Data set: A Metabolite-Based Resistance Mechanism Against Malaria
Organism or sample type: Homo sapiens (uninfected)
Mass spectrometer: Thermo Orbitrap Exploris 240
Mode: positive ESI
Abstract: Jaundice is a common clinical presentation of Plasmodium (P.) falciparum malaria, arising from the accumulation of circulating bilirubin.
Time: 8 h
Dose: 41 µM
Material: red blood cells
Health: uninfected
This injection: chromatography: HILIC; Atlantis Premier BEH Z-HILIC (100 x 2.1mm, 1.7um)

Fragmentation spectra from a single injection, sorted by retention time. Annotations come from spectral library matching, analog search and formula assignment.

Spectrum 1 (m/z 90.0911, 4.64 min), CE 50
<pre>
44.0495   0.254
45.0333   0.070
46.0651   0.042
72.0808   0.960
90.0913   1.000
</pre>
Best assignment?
Ion C4H12NO+, likely [M+H]+ of C4H11NO; structure open.
Fragment ions: 44.0495: C2H6N+ (loss of C2H6O); 45.0333: C2H5O+ (loss of C2H7N); 46.0651: C2H8N+ (loss of C2H4O); 72.0808: C4H10N+ (loss of H2O); 90.0913: C4H12NO+ (precursor)
Ranked candidates for C4H11NO [M+H]+: 0.27 2-(ethylamino)ethanol, CCNCCO; 0.27 Dimethylethanolamine, CN(C)CCO; 0.46 something else

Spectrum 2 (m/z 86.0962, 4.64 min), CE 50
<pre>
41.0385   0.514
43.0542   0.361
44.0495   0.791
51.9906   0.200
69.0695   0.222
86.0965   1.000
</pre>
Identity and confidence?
Ion formula C5H12N+; adduct and structure open. May be an in-source fragment.
Fragment ions: 41.0385: C3H5+ (loss of C2H7N); 43.0542: C3H7+ (loss of C2H5N); 44.0495: C2H6N+ (loss of C3H6); 69.0695: C5H9+ (loss of NH3); 86.0965: C5H12N+ (precursor)

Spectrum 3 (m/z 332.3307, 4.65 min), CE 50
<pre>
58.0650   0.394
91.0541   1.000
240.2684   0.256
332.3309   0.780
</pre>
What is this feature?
Benzyl-dimethyl-tetradecylammonium, CCCCCCCCCCCCCC[N+](C)(C)Cc1ccccc1 or a close isomer (C23H42N, [M]+). Likely class: Benzene and substituted derivatives.
Fragment ions: 58.0650: C3H8N+; 91.0541: C7H7+; 240.2684: C16H34N+ (loss of C7H8); 332.3309: C23H42N+ (precursor)
Ranked candidates for C23H42N [M]+: 0.97 Benzyl-dimethyl-tetradecylammonium, CCCCCCCCCCCCCC[N+](C)(C)Cc1ccccc1; 0.03 something else

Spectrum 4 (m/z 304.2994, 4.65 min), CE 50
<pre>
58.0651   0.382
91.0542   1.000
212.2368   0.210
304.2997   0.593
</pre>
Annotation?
Benzododecinium, CCCCCCCCCCCC[N+](C)(C)Cc1ccccc1 or a close isomer (C21H38N, [M]+). Likely class: Benzene and substituted derivatives.
Fragment ions: 58.0651: C3H8N+; 91.0542: C7H7+; 212.2368: C14H30N+ (loss of C7H8); 304.2997: C21H38N+ (precursor)
Ranked candidates for C21H38N [M]+: 0.97 Benzododecinium, CCCCCCCCCCCC[N+](C)(C)Cc1ccccc1; 0.03 something else

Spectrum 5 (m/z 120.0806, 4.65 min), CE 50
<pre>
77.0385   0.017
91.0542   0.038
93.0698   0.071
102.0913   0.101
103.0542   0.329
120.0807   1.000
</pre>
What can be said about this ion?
Ion formula C8H10N+; adduct and structure open. May be an in-source fragment.
Fragment ions: 77.0385: C6H5+ (loss of C2H5N); 91.0542: C7H7+ (loss of CH3N); 93.0698: C7H9+ (loss of HCN); 103.0542: C8H7+ (loss of NH3); 120.0807: C8H10N+ (precursor)

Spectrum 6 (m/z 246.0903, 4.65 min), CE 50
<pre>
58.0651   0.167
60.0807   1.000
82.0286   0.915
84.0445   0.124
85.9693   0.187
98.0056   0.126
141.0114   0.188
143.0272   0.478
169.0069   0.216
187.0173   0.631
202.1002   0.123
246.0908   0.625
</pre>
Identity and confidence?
Ion formula C9H16N3O3S+; adduct and structure open. Likely class: Carboxylic acids and derivatives.
Fragment ions: 58.0651: C3H8N+; 60.0807: C3H10N+; 82.0286: C4H4NO+; 84.0445: C4H6NO+; 85.9693: C2NOS+; 98.0056: C4H4NS+; 141.0114: C5H5N2OS+; 143.0272: C5H7N2OS+; 169.0069: C6H5N2O2S+ (loss of C3H11NO); 187.0173: C6H7N2O3S+ (loss of C3H9N); 202.1002: C8H16N3OS+ (loss of CO2); 246.0908: C9H16N3O3S+ (precursor)
Ranked candidates for C9H15N3O3S [M+H]+: 0.08 C[N+](C)(C)C(CC1NC(=S)NC1=O)C(=O)[O-] (in silico); 0.06 C[N+](C)(C)C(C(=O)[O-])C(O)c1c[nH]c(=S)[nH]1; 0.86 something else

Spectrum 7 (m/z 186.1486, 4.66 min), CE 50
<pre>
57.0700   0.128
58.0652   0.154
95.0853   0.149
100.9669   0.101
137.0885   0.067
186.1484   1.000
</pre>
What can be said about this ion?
Ion formula C10H20NO2+; adduct and structure open.
Fragment ions: 57.0700: C4H9+; 58.0652: C3H8N+; 95.0853: C7H11+ (loss of C3H9NO2); 186.1484: C10H20NO2+ (precursor)

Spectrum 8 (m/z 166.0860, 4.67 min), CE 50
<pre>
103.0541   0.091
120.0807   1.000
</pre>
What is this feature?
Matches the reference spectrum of Phenylalanine. Formula C9H11NO2, ion [M+H]+, structure NC(Cc1ccccc1)C(=O)O. Class: Organic acids and derivatives > Carboxylic acids and derivatives.
Fragment ions: 103.0541: C8H7+ (loss of CH5NO2); 120.0807: C8H10N+ (loss of CH2O2)

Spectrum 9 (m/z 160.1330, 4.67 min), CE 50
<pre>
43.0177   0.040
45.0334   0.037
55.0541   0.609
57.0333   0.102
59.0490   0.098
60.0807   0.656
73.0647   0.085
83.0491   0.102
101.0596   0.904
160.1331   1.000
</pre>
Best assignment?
Ion formula C8H18NO2+; adduct and structure open.
Fragment ions: 43.0177: C2H3O+; 45.0334: C2H5O+; 55.0541: C4H7+; 57.0333: C3H5O+; 59.0490: C3H7O+; 60.0807: C3H10N+; 73.0647: C4H9O+ (loss of C4H9NO); 83.0491: C5H7O+ (loss of C3H11NO); 101.0596: C5H9O2+ (loss of C3H9N); 160.1331: C8H18NO2+ (precursor)

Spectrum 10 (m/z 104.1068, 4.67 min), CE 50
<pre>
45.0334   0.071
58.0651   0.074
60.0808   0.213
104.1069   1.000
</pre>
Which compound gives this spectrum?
Choline, C[N+](C)(C)CCO; C5H14NO, [M]+. No standard was run. Likely class: Organonitrogen compounds.
Fragment ions: 45.0334: C2H5O+ (loss of C3H9N); 58.0651: C3H8N+ dimethyliminium; 60.0808: C3H10N+ protonated trimethylamine; 104.1069: C5H14NO+ (precursor)
Ranked candidates for C5H14NO [M]+: 0.95 Choline, C[N+](C)(C)CCO; 0.05 something else

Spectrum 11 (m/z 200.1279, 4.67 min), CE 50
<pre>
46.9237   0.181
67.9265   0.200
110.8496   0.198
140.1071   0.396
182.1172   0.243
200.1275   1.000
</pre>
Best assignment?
Ion formula C10H18NO3+; adduct and structure open.
Fragment ions: 140.1071: C8H14NO+ (loss of C2H4O2); 182.1172: C10H16NO2+ (loss of H2O); 200.1275: C10H18NO3+ (precursor)
Ranked candidates for C10H17NO3 [M+H]+: 0.06 3-acetyl-4-hydroxy-5-(2-methylpropyl)pyrrolidin-2-one, CC(=O)C1C(=O)NC(CC(C)C)C1O; 0.04 CC(=O)OC1CN2CCCC2C1CO (in silico); 0.90 something else

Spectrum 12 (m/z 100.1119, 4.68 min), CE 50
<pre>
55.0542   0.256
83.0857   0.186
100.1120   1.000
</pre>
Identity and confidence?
Ion formula C6H14N+; adduct and structure open.
Fragment ions: 55.0542: C4H7+ (loss of C2H7N); 83.0857: C6H11+ (loss of NH3); 100.1120: C6H14N+ (precursor)

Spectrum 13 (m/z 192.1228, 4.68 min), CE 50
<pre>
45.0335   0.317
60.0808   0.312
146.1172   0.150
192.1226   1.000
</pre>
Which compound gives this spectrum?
Ion formula C8H18NO4+; adduct and structure open.
Fragment ions: 45.0335: C2H5O+; 60.0808: C3H10N+; 146.1172: C7H16NO2+ (loss of CH2O2); 192.1226: C8H18NO4+ (precursor)

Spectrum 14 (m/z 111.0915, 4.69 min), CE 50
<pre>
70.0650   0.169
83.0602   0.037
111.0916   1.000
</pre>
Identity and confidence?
Ion formula C6H11N2+; adduct and structure open.
Fragment ions: 70.0650: C4H8N+ (loss of C2H3N); 83.0602: C4H7N2+ (loss of C2H4); 111.0916: C6H11N2+ (precursor)

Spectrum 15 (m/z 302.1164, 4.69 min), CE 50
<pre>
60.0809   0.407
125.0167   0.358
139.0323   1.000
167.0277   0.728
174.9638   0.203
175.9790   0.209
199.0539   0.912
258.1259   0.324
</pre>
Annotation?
Ion C12H20N3O4S+, likely [M+H]+ of C12H19N3O4S; structure open. Likely class: Carboxylic acids and derivatives.
Fragment ions: 60.0809: C3H10N+; 125.0167: C5H5N2S+; 139.0323: C6H7N2S+; 167.0277: C7H7N2OS+; 199.0539: C8H11N2O2S+
Ranked candidates for C12H19N3O4S [M+H]+: 0.20 COC(=O)CSc1ncc(CC(C(=O)[O-])[N+](C)(C)C)[nH]1 (in silico); 0.80 something else

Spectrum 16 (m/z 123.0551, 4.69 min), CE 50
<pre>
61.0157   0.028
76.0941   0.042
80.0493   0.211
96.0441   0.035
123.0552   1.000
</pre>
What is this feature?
Ion C6H7N2O+, likely [M+H]+ of C6H6N2O; structure open.
Fragment ions: 80.0493: C5H6N+ (loss of HNCO); 96.0441: C5H6NO+ (loss of HCN); 123.0552: C6H7N2O+ (precursor)
Ranked candidates for C6H6N2O [M+H]+: 0.30 Nicotinamide, NC(=O)c1cccnc1; 0.30 Isonicotinamide, NC(=O)c1ccncc1; 0.40 something else

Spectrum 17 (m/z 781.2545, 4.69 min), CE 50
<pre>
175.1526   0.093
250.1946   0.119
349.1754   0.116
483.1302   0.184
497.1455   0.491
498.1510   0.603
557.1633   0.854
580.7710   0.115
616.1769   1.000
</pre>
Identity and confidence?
No annotation.

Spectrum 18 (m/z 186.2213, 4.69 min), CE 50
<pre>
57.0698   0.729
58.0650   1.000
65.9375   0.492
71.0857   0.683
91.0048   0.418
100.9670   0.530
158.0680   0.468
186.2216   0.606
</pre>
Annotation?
Ion formula C12H28N+; adduct and structure open.
Fragment ions: 57.0698: C4H9+; 58.0650: C3H8N+; 71.0857: C5H11+; 186.2216: C12H28N+ (precursor)

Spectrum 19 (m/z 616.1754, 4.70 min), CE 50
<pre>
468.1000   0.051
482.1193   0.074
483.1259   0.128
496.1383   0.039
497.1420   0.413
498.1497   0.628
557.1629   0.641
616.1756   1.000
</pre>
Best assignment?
Unassigned.

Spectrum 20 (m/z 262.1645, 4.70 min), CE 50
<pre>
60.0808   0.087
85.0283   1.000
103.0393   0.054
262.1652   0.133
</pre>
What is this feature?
Fragments are those of a acylcarnitine. Mass fits CAR 5:0;O, C12H23NO5, as [M+H]+.
Fragment ions: 60.0808: C3H10N+; 85.0283: C4H5O2+; 103.0393: C4H7O3+; 262.1652: C12H24NO5+ (precursor)

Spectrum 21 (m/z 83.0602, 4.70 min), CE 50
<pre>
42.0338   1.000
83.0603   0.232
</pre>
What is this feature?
Ion formula C4H7N2+; adduct and structure open. May be an in-source fragment.
Fragment ions: 42.0338: C2H4N+ (loss of C2H3N); 83.0603: C4H7N2+ (precursor)

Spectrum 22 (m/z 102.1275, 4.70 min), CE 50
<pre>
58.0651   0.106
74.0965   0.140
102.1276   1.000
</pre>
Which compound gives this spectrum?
Ion C6H16N+, likely [M+H]+ of C6H15N; structure open. Likely class: Organonitrogen compounds.
Fragment ions: 58.0651: C3H8N+ (loss of C3H8); 74.0965: C4H12N+ (loss of C2H4); 102.1276: C6H16N+ (precursor)
Ranked candidates for C6H15N [M+H]+: 0.45 Triethylamine, CCN(CC)CC; 0.55 something else

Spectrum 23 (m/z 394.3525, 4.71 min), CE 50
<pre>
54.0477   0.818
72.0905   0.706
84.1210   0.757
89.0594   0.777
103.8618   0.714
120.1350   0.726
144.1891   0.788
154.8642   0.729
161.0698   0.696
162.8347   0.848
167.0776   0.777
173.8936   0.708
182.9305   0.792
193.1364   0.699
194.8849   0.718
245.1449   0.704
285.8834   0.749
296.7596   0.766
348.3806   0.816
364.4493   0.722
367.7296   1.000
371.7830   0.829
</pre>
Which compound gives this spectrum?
Not annotated.

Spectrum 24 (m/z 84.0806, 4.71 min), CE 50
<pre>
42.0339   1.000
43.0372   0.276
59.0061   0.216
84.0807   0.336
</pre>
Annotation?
Ion formula C5H10N+; adduct and structure open. May be an in-source fragment.
Fragment ions: 42.0339: C2H4N+ (loss of C3H6); 84.0807: C5H10N+ (precursor)

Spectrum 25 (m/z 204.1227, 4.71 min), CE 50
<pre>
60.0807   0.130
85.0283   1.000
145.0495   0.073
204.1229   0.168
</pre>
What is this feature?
Ion formula C9H18NO4+; adduct and structure open. Likely class: Carboxylic acids and derivatives.
Fragment ions: 60.0807: C3H10N+; 85.0283: C4H5O2+; 145.0495: C6H9O4+ (loss of C3H9N); 204.1229: C9H18NO4+ (precursor)
